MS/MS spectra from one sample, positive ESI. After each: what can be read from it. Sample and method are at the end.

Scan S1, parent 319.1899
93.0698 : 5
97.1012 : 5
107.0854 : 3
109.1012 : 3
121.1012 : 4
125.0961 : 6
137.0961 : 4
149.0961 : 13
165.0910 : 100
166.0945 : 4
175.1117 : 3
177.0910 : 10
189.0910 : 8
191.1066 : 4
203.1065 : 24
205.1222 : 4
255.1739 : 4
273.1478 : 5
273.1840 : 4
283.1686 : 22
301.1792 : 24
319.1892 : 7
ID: Ion formula C19H27O4+; adduct and structure open. RT 295 s.
Fragment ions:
319.1892: C19H27O4+ (precursor)
301.1792: C19H25O3+
283.1686: C19H23O2+
273.1478: C17H21O3+
255.1739: C18H23O+
203.1065: C13H15O2+
191.1066: C12H15O2+
189.0910: C12H13O2+
177.0910: C11H13O2+
165.0910: C10H13O2+
149.0961: C10H13O+
137.0961: C9H13O+
125.0961: C8H13O+
121.1012: C9H13+
97.1012: C7H13+
93.0698: C7H9+

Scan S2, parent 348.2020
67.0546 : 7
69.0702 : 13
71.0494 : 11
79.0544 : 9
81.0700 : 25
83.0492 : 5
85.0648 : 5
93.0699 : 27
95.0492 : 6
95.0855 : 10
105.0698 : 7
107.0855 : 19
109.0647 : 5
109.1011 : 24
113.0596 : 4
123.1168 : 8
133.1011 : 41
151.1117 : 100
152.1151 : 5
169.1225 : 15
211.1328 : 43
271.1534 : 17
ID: Likely formula C16H26O7 ([M+NH4]+, ion C16H30NO7+). RT 282 s.
Fragment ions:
271.1534: C14H23O5+
211.1328: C12H19O3+
169.1225: C10H17O2+
151.1117: C10H15O+
123.1168: C9H15+
113.0596: C6H9O2+
109.1011: C8H13+
109.0647: C7H9O+
107.0855: C8H11+
105.0698: C8H9+
95.0855: C7H11+
95.0492: C6H7O+
93.0699: C7H9+
85.0648: C5H9O+
83.0492: C5H7O+
81.0700: C6H9+
79.0544: C6H7+
71.0494: C4H7O+
69.0702: C5H9+
67.0546: C5H7+

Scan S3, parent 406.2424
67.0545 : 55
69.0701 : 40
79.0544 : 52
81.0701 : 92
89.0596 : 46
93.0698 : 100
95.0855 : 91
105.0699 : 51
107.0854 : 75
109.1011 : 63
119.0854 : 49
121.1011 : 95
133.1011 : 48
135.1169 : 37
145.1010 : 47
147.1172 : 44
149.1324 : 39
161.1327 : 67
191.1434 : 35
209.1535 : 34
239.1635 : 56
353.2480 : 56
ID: Ion formula C19H36NO8+; adduct and structure open. RT 293 s.
Fragment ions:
239.1635: C14H23O3+
209.1535: C13H21O2+
191.1434: C13H19O+
161.1327: C12H17+
149.1324: C11H17+
147.1172: C11H15+
145.1010: C11H13+
135.1169: C10H15+
121.1011: C9H13+
119.0854: C9H11+
109.1011: C8H13+
107.0854: C8H11+
105.0699: C8H9+
95.0855: C7H11+
93.0698: C7H9+
89.0596: C4H9O2+
81.0701: C6H9+
79.0544: C6H7+
69.0701: C5H9+
67.0545: C5H7+

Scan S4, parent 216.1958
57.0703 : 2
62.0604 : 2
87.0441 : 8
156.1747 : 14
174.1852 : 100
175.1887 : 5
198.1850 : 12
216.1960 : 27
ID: Ion formula C12H26NO2+; adduct and structure open. Class: Carboxylic acids and derivatives. RT 285 s.
Fragment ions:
216.1960: C12H26NO2+ (precursor)
198.1850: C12H24NO+
174.1852: C10H24NO+
156.1747: C10H22N+
87.0441: C4H7O2+

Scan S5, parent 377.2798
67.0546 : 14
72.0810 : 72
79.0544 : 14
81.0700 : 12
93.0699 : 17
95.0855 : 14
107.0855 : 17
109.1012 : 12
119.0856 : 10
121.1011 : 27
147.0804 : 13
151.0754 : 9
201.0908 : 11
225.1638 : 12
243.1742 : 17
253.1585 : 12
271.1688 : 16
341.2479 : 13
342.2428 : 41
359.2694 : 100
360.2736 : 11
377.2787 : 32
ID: Likely formula C22H36N2O3 ([M+H]+, ion C22H37N2O3+). RT 274 s.
Fragment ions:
377.2787: C22H37N2O3+ (precursor)
359.2694: C22H35N2O2+
342.2428: C22H32NO2+
243.1742: C17H23O+
201.0908: C13H13O2+
151.0754: C9H11O2+
147.0804: C10H11O+
121.1011: C9H13+
119.0856: C9H11+
109.1012: C8H13+
107.0855: C8H11+
95.0855: C7H11+
93.0699: C7H9+
81.0700: C6H9+
79.0544: C6H7+
72.0810: C4H10N+
67.0546: C5H7+

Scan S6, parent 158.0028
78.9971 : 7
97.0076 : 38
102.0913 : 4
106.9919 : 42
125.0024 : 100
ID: Not annotated. RT 279 s.

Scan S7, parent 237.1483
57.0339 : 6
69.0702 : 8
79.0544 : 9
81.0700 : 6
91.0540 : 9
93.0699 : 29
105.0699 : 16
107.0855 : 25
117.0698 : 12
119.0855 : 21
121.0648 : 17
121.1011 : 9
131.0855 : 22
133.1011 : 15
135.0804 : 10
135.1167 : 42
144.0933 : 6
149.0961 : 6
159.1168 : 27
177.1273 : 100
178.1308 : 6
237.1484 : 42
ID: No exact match. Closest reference: Jasmonic acid, CCC=CCC1C(=O)CCC1CC(=O)O ([M+H]+ 211.1329), shifted by +26.0157 (+C2H2). Ion C14H21O3+, neutral C14H20O3. Likely change: C2H2 more (two carbons and a double bond). The scaffold is a hypothesis. RT 291 s.
Fragment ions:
237.1484: C14H21O3+ (precursor)
177.1273: C12H17O+
159.1168: C12H15+
149.0961: C10H13O+
135.1167: C10H15+
135.0804: C9H11O+
131.0855: C10H11+
121.1011: C9H13+
121.0648: C8H9O+
119.0855: C9H11+
117.0698: C9H9+
107.0855: C8H11+
105.0699: C8H9+
93.0699: C7H9+
91.0540: C7H7+
81.0700: C6H9+
79.0544: C6H7+
69.0702: C5H9+
57.0339: C3H5O+

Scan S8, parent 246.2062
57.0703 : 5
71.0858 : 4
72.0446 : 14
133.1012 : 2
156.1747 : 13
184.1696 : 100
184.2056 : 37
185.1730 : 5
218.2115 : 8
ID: Likely formula C13H27NO3 ([M+H]+, ion C13H28NO3+). RT 283 s.
Candidates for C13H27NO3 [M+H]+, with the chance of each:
CCCCCCCCN(C=O)CCOCCO (in silico) (0.14)
N-[2-(2-hydroxyethoxy)ethyl]nonanamide, CCCCCCCCC(=O)NCCOCCO (0.08)
not listed (0.78)
Fragment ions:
218.2115: C12H28NO2+
184.2056: C12H26N+
184.1696: C11H22NO+
156.1747: C10H22N+
72.0446: C3H6NO+
71.0858: C5H11+
57.0703: C4H9+

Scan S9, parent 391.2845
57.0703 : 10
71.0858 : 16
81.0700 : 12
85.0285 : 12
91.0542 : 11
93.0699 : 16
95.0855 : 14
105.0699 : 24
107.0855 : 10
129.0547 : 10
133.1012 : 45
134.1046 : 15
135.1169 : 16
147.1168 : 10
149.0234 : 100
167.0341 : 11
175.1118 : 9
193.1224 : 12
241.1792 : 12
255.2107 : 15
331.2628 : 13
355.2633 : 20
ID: Ion formula C24H39O4+; adduct and structure open. RT 295 s.
Fragment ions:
355.2633: C24H35O2+
331.2628: C22H35O2+
255.2107: C19H27+
241.1792: C14H25O3+
193.1224: C12H17O2+
175.1118: C12H15O+
167.0341: C8H7O4+
149.0234: C8H5O3+
147.1168: C11H15+
135.1169: C10H15+
129.0547: C6H9O3+
107.0855: C8H11+
105.0699: C8H9+
95.0855: C7H11+
93.0699: C7H9+
91.0542: C7H7+
85.0285: C4H5O2+
81.0700: C6H9+
71.0858: C5H11+
57.0703: C4H9+

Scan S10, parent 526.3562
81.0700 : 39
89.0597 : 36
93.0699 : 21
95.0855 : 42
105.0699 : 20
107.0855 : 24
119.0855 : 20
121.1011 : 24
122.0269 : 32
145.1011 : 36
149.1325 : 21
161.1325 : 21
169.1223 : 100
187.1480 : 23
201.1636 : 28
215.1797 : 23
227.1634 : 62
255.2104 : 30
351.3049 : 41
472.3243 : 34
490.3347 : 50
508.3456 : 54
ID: Likely formula C29H51NO5S ([M+H]+, ion C29H52NO5S+). Class: Steroids and steroid derivatives. RT 296 s.
Fragment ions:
508.3456: C29H50NO4S+
490.3347: C29H48NO3S+
472.3243: C29H46NO2S+
351.3049: C26H39+
255.2104: C19H27+
227.1634: C13H23O3+
215.1797: C16H23+
201.1636: C15H21+
187.1480: C14H19+
169.1223: C10H17O2+
161.1325: C12H17+
149.1325: C11H17+
145.1011: C11H13+
122.0269: C3H8NO2S+
121.1011: C9H13+
119.0855: C9H11+
107.0855: C8H11+
105.0699: C8H9+
95.0855: C7H11+
93.0699: C7H9+
81.0700: C6H9+

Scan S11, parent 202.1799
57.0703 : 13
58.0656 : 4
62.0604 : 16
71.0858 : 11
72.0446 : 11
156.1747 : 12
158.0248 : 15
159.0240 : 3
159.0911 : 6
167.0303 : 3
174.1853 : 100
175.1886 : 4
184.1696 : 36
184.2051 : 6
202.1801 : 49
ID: Likely formula C11H23NO2 ([M+H]+, ion C11H24NO2+). Class: Carboxylic acids and derivatives. RT 276 s.
Candidates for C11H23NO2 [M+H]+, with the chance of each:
CCCCCCCCN(C=O)CCO (in silico) (0.19)
not listed (0.81)
Fragment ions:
202.1801: C11H24NO2+ (precursor)
184.1696: C11H22NO+
174.1853: C10H24NO+
156.1747: C10H22N+
72.0446: C3H6NO+
71.0858: C5H11+
62.0604: C2H8NO+
57.0703: C4H9+

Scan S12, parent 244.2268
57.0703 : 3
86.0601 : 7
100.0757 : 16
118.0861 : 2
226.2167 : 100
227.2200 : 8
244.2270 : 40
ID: Likely formula C14H29NO2 ([M+H]+, ion C14H30NO2+). RT 287 s.
Fragment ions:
244.2270: C14H30NO2+ (precursor)
226.2167: C14H28NO+
100.0757: C5H10NO+
86.0601: C4H8NO+

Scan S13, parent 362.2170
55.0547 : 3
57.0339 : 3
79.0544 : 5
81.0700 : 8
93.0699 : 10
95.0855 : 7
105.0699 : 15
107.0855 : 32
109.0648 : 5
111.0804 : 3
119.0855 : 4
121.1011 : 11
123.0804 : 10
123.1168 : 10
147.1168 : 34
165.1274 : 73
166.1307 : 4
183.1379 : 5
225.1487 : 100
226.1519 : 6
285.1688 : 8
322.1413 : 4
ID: Likely formula C17H28O7 ([M+NH4]+, ion C17H32NO7+). Class: Carboxylic acids and derivatives. RT 277 s.
Fragment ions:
285.1688: C15H25O5+
225.1487: C13H21O3+
183.1379: C11H19O2+
165.1274: C11H17O+
147.1168: C11H15+
123.1168: C9H15+
123.0804: C8H11O+
121.1011: C9H13+
119.0855: C9H11+
109.0648: C7H9O+
107.0855: C8H11+
105.0699: C8H9+
95.0855: C7H11+
93.0699: C7H9+
81.0700: C6H9+
79.0544: C6H7+

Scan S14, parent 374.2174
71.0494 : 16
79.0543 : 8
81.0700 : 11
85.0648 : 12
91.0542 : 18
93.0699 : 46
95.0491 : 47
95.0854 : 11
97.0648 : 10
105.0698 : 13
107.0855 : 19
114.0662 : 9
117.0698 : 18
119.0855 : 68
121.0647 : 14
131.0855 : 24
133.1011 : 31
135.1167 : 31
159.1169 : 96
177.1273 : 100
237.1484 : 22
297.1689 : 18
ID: Likely formula C18H28O7 ([M+NH4]+, ion C18H32NO7+). RT 286 s.
Fragment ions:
297.1689: C16H25O5+
237.1484: C14H21O3+
177.1273: C12H17O+
159.1169: C12H15+
135.1167: C10H15+
131.0855: C10H11+
121.0647: C8H9O+
119.0855: C9H11+
117.0698: C9H9+
107.0855: C8H11+
105.0698: C8H9+
97.0648: C6H9O+
95.0854: C7H11+
95.0491: C6H7O+
93.0699: C7H9+
91.0542: C7H7+
85.0648: C5H9O+
81.0700: C6H9+
79.0543: C6H7+
71.0494: C4H7O+

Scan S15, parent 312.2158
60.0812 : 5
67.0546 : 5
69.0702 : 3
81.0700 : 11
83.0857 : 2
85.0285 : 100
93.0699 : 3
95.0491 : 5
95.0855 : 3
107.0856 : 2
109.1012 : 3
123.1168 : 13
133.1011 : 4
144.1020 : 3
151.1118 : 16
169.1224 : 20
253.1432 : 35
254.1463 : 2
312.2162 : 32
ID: CAR 10:2, C17H29NO4, [M+H]+; acylcarnitine by its class-specific fragments. Double-bond position and branching are not determined. RT 278 s.
Fragment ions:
312.2162: C17H30NO4+ (precursor)
253.1432: C14H21O4+
169.1224: C10H17O2+
151.1118: C10H15O+
123.1168: C9H15+
95.0491: C6H7O+
85.0285: C4H5O2+
81.0700: C6H9+
67.0546: C5H7+
60.0812: C3H10N+

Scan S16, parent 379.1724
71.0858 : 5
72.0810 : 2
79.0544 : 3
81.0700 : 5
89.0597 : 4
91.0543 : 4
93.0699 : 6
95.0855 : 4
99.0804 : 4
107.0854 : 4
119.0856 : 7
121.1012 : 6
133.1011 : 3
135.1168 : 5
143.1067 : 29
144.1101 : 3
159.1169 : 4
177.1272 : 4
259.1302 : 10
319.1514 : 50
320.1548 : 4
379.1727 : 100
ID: Likely formula C18H28O7 ([M+Na]+, ion C18H28NaO7+). RT 281 s.
Fragment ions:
379.1727: C18H28NaO7+ (precursor)
319.1514: C16H24NaO5+
259.1302: C14H20NaO3+
177.1272: C12H17O+
159.1169: C12H15+
143.1067: C8H15O2+
135.1168: C10H15+
121.1012: C9H13+
119.0856: C9H11+
107.0854: C8H11+
99.0804: C6H11O+
95.0855: C7H11+
93.0699: C7H9+
91.0543: C7H7+
89.0597: C4H9O2+
81.0700: C6H9+
79.0544: C6H7+
71.0858: C5H11+

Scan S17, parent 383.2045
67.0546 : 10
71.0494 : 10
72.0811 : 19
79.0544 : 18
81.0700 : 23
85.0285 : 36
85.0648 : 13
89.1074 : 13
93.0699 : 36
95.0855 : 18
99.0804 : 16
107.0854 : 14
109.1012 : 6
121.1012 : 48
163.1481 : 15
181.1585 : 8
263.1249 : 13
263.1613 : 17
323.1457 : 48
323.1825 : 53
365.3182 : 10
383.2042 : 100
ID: Likely formula C18H32O7 ([M+Na]+, ion C18H32NaO7+). RT 285 s.
Fragment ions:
383.2042: C18H32NaO7+ (precursor)
323.1825: C16H28NaO5+
323.1457: C15H24NaO6+
263.1613: C14H24NaO3+
263.1249: C13H20NaO4+
181.1585: C12H21O+
163.1481: C12H19+
121.1012: C9H13+
109.1012: C8H13+
107.0854: C8H11+
99.0804: C6H11O+
95.0855: C7H11+
93.0699: C7H9+
85.0648: C5H9O+
85.0285: C4H5O2+
81.0700: C6H9+
79.0544: C6H7+
71.0494: C4H7O+
67.0546: C5H7+

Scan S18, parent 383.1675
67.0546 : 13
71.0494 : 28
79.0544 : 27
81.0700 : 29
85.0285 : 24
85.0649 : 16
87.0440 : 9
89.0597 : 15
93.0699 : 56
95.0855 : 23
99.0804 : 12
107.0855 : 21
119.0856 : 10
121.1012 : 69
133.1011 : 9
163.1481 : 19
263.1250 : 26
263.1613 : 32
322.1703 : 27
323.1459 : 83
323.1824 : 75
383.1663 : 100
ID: Likely formula C17H28O8 ([M+Na]+, ion C17H28NaO8+). Class: Carboxylic acids and derivatives. RT 287 s.
Candidates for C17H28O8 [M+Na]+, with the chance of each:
4,6,8-triacetyloxynonan-2-yl acetate, CC(=O)OC(C)CC(CC(CC(C)OC(C)=O)OC(C)=O)OC(C)=O (0.06)
[(2R,3R,4R,5S)-3,4,5-triacetyloxynonan-2-yl] acetate, CCCCC(OC(C)=O)C(OC(C)=O)C(OC(C)=O)C(C)OC(C)=O (0.04)
not listed (0.90)
Fragment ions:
383.1663: C17H28NaO8+ (precursor)
323.1459: C15H24NaO6+
263.1613: C14H24NaO3+
263.1250: C13H20NaO4+
163.1481: C12H19+
121.1012: C9H13+
119.0856: C9H11+
107.0855: C8H11+
99.0804: C6H11O+
95.0855: C7H11+
93.0699: C7H9+
89.0597: C4H9O2+
87.0440: C4H7O2+
85.0649: C5H9O+
85.0285: C4H5O2+
81.0700: C6H9+
79.0544: C6H7+
71.0494: C4H7O+
67.0546: C5H7+

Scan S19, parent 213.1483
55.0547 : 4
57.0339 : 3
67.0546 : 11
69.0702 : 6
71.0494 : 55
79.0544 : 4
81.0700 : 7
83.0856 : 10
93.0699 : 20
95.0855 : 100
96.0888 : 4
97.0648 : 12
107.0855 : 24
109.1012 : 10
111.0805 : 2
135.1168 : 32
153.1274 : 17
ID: Ion formula C12H21O3+; adduct and structure open. RT 274 s.
Fragment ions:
153.1274: C10H17O+
135.1168: C10H15+
109.1012: C8H13+
107.0855: C8H11+
97.0648: C6H9O+
95.0855: C7H11+
93.0699: C7H9+
83.0856: C6H11+
81.0700: C6H9+
71.0494: C4H7O+
69.0702: C5H9+
67.0546: C5H7+

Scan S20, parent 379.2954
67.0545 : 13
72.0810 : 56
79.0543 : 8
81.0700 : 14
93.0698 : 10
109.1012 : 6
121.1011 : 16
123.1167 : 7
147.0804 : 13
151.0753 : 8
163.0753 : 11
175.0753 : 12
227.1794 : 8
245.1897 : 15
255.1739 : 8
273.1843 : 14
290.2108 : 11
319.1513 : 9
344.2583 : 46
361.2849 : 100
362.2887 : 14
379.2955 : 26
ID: Likely formula C22H38N2O3 ([M+H]+, ion C22H39N2O3+). RT 293 s.
Fragment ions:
379.2955: C22H39N2O3+ (precursor)
361.2849: C22H37N2O2+
344.2583: C22H34NO2+
290.2108: C18H28NO2+
245.1897: C17H25O+
175.0753: C11H11O2+
163.0753: C10H11O2+
151.0753: C9H11O2+
147.0804: C10H11O+
123.1167: C9H15+
121.1011: C9H13+
109.1012: C8H13+
93.0698: C7H9+
81.0700: C6H9+
79.0543: C6H7+
72.0810: C4H10N+
67.0545: C5H7+

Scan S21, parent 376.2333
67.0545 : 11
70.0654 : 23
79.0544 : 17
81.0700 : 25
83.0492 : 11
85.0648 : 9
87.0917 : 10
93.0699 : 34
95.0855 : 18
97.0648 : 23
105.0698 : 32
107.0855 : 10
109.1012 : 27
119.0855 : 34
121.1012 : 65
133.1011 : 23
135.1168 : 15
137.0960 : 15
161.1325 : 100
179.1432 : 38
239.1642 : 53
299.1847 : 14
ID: Ion formula C18H34NO7+; adduct and structure open. RT 288 s.
Fragment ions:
299.1847: C16H27O5+
239.1642: C14H23O3+
179.1432: C12H19O+
161.1325: C12H17+
137.0960: C9H13O+
135.1168: C10H15+
121.1012: C9H13+
119.0855: C9H11+
109.1012: C8H13+
107.0855: C8H11+
105.0698: C8H9+
97.0648: C6H9O+
95.0855: C7H11+
93.0699: C7H9+
85.0648: C5H9O+
83.0492: C5H7O+
81.0700: C6H9+
79.0544: C6H7+
67.0545: C5H7+

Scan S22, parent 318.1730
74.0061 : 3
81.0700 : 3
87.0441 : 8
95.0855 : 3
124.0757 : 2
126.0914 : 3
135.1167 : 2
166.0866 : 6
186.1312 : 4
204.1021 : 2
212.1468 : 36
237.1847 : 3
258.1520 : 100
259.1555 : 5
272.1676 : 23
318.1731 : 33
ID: Likely formula C15H27NO4S ([M+H]+, ion C15H28NO4S+). Class: Carboxylic acids and derivatives. RT 274 s.
Fragment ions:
318.1731: C15H28NO4S+ (precursor)
272.1676: C14H26NO2S+
258.1520: C13H24NO2S+
212.1468: C12H22NS+
166.0866: C9H12NO2+
87.0441: C4H7O2+

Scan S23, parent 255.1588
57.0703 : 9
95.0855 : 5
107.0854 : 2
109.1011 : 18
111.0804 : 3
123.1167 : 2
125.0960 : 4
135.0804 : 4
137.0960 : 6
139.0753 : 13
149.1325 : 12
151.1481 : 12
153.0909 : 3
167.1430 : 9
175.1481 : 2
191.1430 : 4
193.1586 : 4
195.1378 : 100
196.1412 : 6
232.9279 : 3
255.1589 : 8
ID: Ion formula C14H23O4+; adduct and structure open. RT 282 s.
Fragment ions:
255.1589: C14H23O4+ (precursor)
195.1378: C12H19O2+
167.1430: C11H19O+
151.1481: C11H19+
149.1325: C11H17+
139.0753: C8H11O2+
137.0960: C9H13O+
125.0960: C8H13O+
109.1011: C8H13+
95.0855: C7H11+
57.0703: C4H9+

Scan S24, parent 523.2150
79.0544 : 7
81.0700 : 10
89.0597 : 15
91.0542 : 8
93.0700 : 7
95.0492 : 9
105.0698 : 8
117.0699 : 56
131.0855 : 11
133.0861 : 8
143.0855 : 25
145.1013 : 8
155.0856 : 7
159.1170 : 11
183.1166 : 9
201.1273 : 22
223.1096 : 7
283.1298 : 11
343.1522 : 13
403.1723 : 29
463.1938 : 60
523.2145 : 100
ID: Likely formula C24H36O11 ([M+Na]+, ion C24H36NaO11+). RT 285 s.
Fragment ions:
523.2145: C24H36NaO11+ (precursor)
463.1938: C22H32NaO9+
403.1723: C20H28NaO7+
343.1522: C18H24NaO5+
283.1298: C16H20NaO3+
223.1096: C14H16NaO+
201.1273: C14H17O+
183.1166: C14H15+
159.1170: C12H15+
155.0856: C12H11+
145.1013: C11H13+
143.0855: C11H11+
131.0855: C10H11+
117.0699: C9H9+
105.0698: C8H9+
95.0492: C6H7O+
93.0700: C7H9+
91.0542: C7H7+
89.0597: C4H9O2+
81.0700: C6H9+
79.0544: C6H7+

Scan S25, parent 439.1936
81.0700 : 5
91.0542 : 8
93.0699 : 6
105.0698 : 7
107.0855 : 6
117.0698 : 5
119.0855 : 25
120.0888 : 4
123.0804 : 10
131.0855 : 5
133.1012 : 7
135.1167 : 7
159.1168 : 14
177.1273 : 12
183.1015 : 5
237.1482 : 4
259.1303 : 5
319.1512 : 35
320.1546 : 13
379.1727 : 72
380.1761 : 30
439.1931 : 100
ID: Likely formula C20H32O9 ([M+Na]+, ion C20H32NaO9+). Class: Carboxylic acids and derivatives. RT 273 s.
Fragment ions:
439.1931: C20H32NaO9+ (precursor)
379.1727: C18H28NaO7+
319.1512: C16H24NaO5+
259.1303: C14H20NaO3+
237.1482: C14H21O3+
183.1015: C10H15O3+
177.1273: C12H17O+
159.1168: C12H15+
135.1167: C10H15+
131.0855: C10H11+
123.0804: C8H11O+
119.0855: C9H11+
117.0698: C9H9+
107.0855: C8H11+
105.0698: C8H9+
93.0699: C7H9+
91.0542: C7H7+
81.0700: C6H9+

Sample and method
Organism: Homo sapiens
Mass spectrometer: Q Exactive
Study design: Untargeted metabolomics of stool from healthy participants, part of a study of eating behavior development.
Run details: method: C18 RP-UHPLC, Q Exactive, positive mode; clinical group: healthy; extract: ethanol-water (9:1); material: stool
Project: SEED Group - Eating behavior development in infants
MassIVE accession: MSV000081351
